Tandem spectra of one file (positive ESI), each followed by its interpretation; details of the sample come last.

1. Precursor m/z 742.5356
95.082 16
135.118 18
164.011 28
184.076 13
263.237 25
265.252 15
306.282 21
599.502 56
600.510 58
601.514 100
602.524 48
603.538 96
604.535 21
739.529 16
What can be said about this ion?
Ion formula C41H77NO8P+; adduct and structure open. Class: Glycerophospholipids. Confidence 0.99. RT = 7.8 min.
Peak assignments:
- 135.118: C10H15+
- 164.011: C4H7NO4P+
- 184.076: C12H10NO+
- 263.237: C18H31O+
- 265.252: C18H33O+
- 599.502: C39H67O4+
- 600.510: C35H71NO4P+
- 602.524: C35H73NO4P+
- 603.538: C39H71O4+

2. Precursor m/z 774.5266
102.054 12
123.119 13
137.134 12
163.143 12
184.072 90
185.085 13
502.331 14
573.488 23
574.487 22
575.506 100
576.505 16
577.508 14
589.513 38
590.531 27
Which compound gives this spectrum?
[M+H]+ of PS 35:2, C41H76NO10P (rule-based lipid annotation). RT = 8.0 min.
Peak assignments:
- 102.054: C4H8NO2+
- 502.331: C26H49NO6P+
- 573.488: C37H65O4+

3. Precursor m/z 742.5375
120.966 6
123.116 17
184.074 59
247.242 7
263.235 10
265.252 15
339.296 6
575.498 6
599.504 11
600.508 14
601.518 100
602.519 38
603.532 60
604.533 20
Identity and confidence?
Ion formula C41H77NO8P+; adduct and structure open. Confidence 0.99. RT = 8.6 min.
Peak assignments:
- 123.116: C9H15+
- 247.242: C18H31+
- 263.235: C18H31O+
- 265.252: C18H33O+
- 599.504: C39H67O4+
- 600.508: C35H71NO4P+
- 601.518: C39H69O4+
- 603.532: C39H71O4+

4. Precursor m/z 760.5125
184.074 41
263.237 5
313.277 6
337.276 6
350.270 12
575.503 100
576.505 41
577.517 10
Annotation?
[M+H]+ of PS 34:2, C40H74NO10P (rule-based lipid annotation). RT = 8.9 min.
Peak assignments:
- 263.237: C18H31O+
- 350.270: C21H36NO3+
- 575.503: C37H67O4+
- 577.517: C37H69O4+

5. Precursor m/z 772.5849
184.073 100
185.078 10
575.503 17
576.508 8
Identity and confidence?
Ion formula C43H83NO8P+; adduct and structure open. Confidence 0.99. RT = 9.0 min.
Peak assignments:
- 184.073: C5H15NO4P+
- 575.503: C37H67O4+
- 576.508: C33H71NO4P+

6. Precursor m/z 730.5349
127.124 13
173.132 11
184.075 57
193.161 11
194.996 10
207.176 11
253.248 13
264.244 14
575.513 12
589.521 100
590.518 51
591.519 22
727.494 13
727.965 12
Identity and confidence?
Ion formula C40H77NO8P+; adduct and structure open. Class: Glycerophospholipids. Confidence 0.98. RT = 9.4 min.
Peak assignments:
- 173.132: C13H17+
- 207.176: C14H23O+
- 575.513: C34H72O4P+
- 589.521: C38H69O4+

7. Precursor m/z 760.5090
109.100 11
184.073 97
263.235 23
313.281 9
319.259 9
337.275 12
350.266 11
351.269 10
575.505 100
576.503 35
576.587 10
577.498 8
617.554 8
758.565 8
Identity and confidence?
Fragments are those of a phosphatidylserine. Mass fits PS 34:2, C40H74NO10P, as [M+H]+. Sum composition; the individual chains are not resolved. RT = 9.5 min.
Peak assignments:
- 109.100: C8H13+
- 263.235: C18H31O+
- 337.275: C21H37O3+
- 351.269: C25H35O+
- 575.505: C37H67O4+

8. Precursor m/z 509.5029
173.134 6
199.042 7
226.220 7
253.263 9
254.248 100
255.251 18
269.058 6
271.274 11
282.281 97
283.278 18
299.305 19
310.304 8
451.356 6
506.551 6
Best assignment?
C32H65N2O2+; most likely C32H64N2O2 as [M+H]+. No structure assigned. Confidence 0.91. RT = 9.7 min.
Ranked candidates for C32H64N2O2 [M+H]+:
- N-[2-(tetradecanoylamino)ethyl]hexadecanamide, CCCCCCCCCCCCCCCC(=O)NCCNC(=O)CCCCCCCCCCCCC 0.50
- other 0.50
Peak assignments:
- 253.263: C16H33N2+
- 254.248: C16H32NO+
- 271.274: C16H35N2O+
- 282.281: C18H36NO+
- 299.305: C18H39N2O+

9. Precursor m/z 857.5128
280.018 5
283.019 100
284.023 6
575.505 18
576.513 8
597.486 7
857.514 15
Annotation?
C43H79NaO13P+; most likely C43H79O13P as [M+Na]+. No structure assigned. Confidence 0.98. RT = 12.2 min

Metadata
Instrument: maXis
Study design: Fungus garden extracts from Trachymyrmex septentrionalis ant colonies were profiled by LC-MS/MS to test an ion identity networking workflow. The design is observational across colonies, with methanol blanks and a standard mix.
Run type: blank
Method: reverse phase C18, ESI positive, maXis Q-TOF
Title: IIN - Fungus-growing T. septentrionalis Gardens Extracts LC-MS/MS
MassIVE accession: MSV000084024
